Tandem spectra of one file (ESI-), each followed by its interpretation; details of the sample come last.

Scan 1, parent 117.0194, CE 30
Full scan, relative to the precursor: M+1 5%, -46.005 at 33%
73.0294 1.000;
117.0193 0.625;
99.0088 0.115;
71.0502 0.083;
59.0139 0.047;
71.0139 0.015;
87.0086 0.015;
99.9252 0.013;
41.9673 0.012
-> Composition C4H5O4-; not identified further. (p = 1.00). It comes off at 4.0 min.
Peak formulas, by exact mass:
117.0193 C4H5O4- precursor
99.0088 C4H3O3- (H2O lost)
73.0294 C3H5O2- (CO2 lost)
59.0139 C2H3O2- (C2H2O2 lost)

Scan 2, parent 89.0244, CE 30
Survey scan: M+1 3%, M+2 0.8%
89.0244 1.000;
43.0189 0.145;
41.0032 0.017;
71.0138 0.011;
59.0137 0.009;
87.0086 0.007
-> Composition C3H5O3-; not identified further. (p = 1.00). It comes off at 4.0 min.
Peak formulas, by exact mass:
89.0244 C3H5O3- precursor
71.0138 C3H3O2- (H2O lost)
59.0137 C2H3O2- (CH2O lost)
43.0189 C2H3O- (CH2O2 lost)
41.0032 C2HO- (CH4O2 lost)

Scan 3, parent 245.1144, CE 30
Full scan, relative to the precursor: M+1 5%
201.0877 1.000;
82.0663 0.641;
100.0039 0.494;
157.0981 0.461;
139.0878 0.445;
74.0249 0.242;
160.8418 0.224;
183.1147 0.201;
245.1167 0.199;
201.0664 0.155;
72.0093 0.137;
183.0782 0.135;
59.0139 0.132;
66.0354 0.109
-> C10H17N2O5-; most likely C10H18N2O5 as [M-H]-. No structure assigned. Likely class: Carboxylic acids and derivatives. (p = 0.99). It comes off at 4.0 min.
Chance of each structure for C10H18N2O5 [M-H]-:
CC(C)CC(=NO)C(=O)NC(C(=O)O)C(C)O (in silico) 16%
something else 84%
Peak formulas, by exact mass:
245.1167 C10H17N2O5- precursor
201.0877 C8H13N2O4- (C2H4O lost)
183.1147 C9H15N2O2- (CH2O3 lost)
183.0782 C8H11N2O3- (C2H6O2 lost)
157.0981 C7H13N2O2- (C3H4O3 lost)
139.0878 C7H11N2O- (C3H6O4 lost)
100.0039 C3H2NO3- (C7H15NO2 lost)
82.0663 C5H8N- (C5H9NO5 lost)
74.0249 C2H4NO2- (C8H13NO3 lost)
72.0093 C2H2NO2- (C8H15NO3 lost)
66.0354 C4H4N- (C6H13NO5 lost)
59.0139 C2H3O2- (C8H14N2O3 lost)

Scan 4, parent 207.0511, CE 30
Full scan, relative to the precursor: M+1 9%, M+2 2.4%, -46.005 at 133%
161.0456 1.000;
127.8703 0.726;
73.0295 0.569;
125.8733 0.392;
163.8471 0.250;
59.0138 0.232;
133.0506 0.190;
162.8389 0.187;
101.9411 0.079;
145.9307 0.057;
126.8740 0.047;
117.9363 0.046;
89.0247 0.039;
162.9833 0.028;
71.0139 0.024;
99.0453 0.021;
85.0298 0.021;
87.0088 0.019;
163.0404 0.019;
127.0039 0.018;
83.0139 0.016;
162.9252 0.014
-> Composition C7H11O7-; not identified further. (p = 0.99). It comes off at 4.0 min.
Peak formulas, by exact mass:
161.0456 C6H9O5- (CH2O2 lost)
133.0506 C5H9O4- (C2H2O3 lost)
73.0295 C3H5O2- (C4H6O5 lost)
59.0138 C2H3O2- (C5H8O5 lost)

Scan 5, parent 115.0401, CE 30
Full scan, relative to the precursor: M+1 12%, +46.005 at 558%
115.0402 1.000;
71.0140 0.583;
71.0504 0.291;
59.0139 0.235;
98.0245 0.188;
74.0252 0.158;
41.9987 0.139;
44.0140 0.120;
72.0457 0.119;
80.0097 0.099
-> C5H7O3-; most likely C5H8O3 as [M-H]-. No structure assigned. Likely class: Fatty Acyls. (p = 0.97). It comes off at 4.0 min.
Chance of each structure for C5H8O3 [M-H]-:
5-oxopentanoate, O=CCCCC(=O)O 41%
Levulinic acid, CC(=O)CCC(=O)O 4%
something else 55%
Peak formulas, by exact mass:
115.0402 C5H7O3- precursor
71.0504 C4H7O- (CO2 lost)
71.0140 C3H3O2- (C2H4O lost)
59.0139 C2H3O2- (C3H4O lost)

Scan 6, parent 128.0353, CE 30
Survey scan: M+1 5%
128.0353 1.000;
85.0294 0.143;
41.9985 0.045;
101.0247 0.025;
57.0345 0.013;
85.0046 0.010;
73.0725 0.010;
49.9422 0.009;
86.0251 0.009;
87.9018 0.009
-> Composition C5H6NO3-; not identified further. (p = 1.00). It comes off at 4.0 min.
Peak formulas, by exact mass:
128.0353 C5H6NO3- precursor
101.0247 C4H5O3- (HCN lost)
86.0251 C3H4NO2- (C2H2O lost)
85.0294 C4H5O2- (HNCO lost)
57.0345 C3H5O- (C2HNO2 lost)
41.9985 CNO- (C4H6O2 lost)

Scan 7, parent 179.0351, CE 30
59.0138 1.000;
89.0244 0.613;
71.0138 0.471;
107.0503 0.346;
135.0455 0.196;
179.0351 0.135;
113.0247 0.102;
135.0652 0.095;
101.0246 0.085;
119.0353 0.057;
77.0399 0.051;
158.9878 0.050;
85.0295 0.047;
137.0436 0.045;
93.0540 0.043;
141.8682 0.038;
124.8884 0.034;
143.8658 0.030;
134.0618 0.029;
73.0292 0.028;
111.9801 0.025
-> Composition C9H7O4-; not identified further. (p = 1.00). It comes off at 4.0 min.
Peak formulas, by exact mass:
179.0351 C9H7O4- precursor
135.0455 C8H7O2- (CO2 lost)
113.0247 C5H5O3- (C4H2O lost)
107.0503 C7H7O- (C2O3 lost)
77.0399 C6H5- (C3H2O4 lost)
71.0138 C3H3O2- (C6H4O2 lost)
59.0138 C2H3O2- (C7H4O2 lost)

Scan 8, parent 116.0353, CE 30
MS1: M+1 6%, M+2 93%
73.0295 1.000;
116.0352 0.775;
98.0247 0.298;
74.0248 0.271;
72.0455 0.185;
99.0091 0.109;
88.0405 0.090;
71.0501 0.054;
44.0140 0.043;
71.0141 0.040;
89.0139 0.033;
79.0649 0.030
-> C4H6NO3-; most likely C4H7NO3 as [M-H]-. No structure assigned. (p = 0.99). It comes off at 4.0 min.
Chance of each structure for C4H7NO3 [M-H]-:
Succinamic acid, NC(=O)CCC(=O)O 10%
something else 90%
Peak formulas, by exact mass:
116.0352 C4H6NO3- precursor
99.0091 C4H3O3- (NH3 lost)
98.0247 C4H4NO2- (H2O lost)
88.0405 C3H6NO2- (CO lost)
74.0248 C2H4NO2- (C2H2O lost)
73.0295 C3H5O2- (HNCO lost)
72.0455 C3H6NO- (CO2 lost)
44.0140 CH2NO- (C3H4O2 lost)

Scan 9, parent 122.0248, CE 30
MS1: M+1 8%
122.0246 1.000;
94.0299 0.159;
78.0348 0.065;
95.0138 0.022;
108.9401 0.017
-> C6H4NO2-; most likely C6H5NO2 as [M-H]-. No structure assigned. (p = 0.99). It comes off at 4.0 min.
Chance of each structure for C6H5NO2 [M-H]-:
O=C1C=CC(=NO)C=C1 18%
2-hydroxy-4-iminocyclohexa-2,5-dien-1-one, N=C1C=CC(=O)C(O)=C1 9%
nicotinic acid, O=C(O)c1cccnc1 6%
5-iminocyclohex-2-ene-1,4-dione, N=C1CC(=O)C=CC1=O 3%
something else 64%
Peak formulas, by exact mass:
122.0246 C6H4NO2- precursor
95.0138 C5H3O2- (HCN lost)
94.0299 C5H4NO- (CO lost)
78.0348 C5H4N- (CO2 lost)

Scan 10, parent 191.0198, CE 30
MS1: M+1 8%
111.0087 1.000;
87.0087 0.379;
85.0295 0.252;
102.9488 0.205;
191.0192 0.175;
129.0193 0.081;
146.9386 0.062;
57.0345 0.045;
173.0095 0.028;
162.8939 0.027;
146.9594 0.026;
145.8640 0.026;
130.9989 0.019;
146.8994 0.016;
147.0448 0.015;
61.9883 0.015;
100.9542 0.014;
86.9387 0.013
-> Putatively Citric acid (C6H8O7, [M-H]-): O=C(O)CC(O)(CC(=O)O)C(=O)O. Belongs to Carboxylic acids and derivatives. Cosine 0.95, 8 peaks. It comes off at 4.0 min.
Peak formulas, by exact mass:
191.0192 C6H7O7- precursor
173.0095 C6H5O6- (H2O lost)
129.0193 C5H5O4- (CH2O3 lost)
111.0087 C5H3O3- (CH4O4 lost)
87.0087 C3H3O3- (C3H4O4 lost)
85.0295 C4H5O2- (C2H2O5 lost)
57.0345 C3H5O- (C3H2O6 lost)

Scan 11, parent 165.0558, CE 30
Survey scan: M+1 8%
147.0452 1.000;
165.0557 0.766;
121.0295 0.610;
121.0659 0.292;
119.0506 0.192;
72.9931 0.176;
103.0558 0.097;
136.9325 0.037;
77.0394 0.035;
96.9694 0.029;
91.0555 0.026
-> Composition C9H9O3-; not identified further. Likely class: Phenylpropanoic acids. (p = 1.00). It comes off at 4.0 min.
Peak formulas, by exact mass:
165.0557 C9H9O3- precursor
147.0452 C9H7O2- (H2O lost)
121.0659 C8H9O- (CO2 lost)
121.0295 C7H5O2- (C2H4O lost)
119.0506 C8H7O- (CH2O2 lost)
103.0558 C8H7- (CH2O3 lost)
72.9931 C2HO3- (C7H8 lost)

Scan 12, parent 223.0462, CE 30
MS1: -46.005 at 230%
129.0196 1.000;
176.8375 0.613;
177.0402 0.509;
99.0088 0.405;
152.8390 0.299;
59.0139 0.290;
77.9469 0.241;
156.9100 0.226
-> Composition C7H11O8-; not identified further. (p = 1.00). It comes off at 4.0 min.
Peak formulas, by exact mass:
177.0402 C6H9O6- (CH2O2 lost)
129.0196 C5H5O4- (C2H6O4 lost)
99.0088 C4H3O3- (C3H8O5 lost)
59.0139 C2H3O2- (C5H8O6 lost)

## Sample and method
Organism: Lacticaseibacillus casei
Instrument: Thermo Orbitrap Exploris 120
This injection: material: bacterial cells; method: negative ion mode, reversed phase; genotype: wild type; medium: MRS; dose: 1.5 mM; time: 2 hours; treatment: hydrogen peroxide oxidative stress
Data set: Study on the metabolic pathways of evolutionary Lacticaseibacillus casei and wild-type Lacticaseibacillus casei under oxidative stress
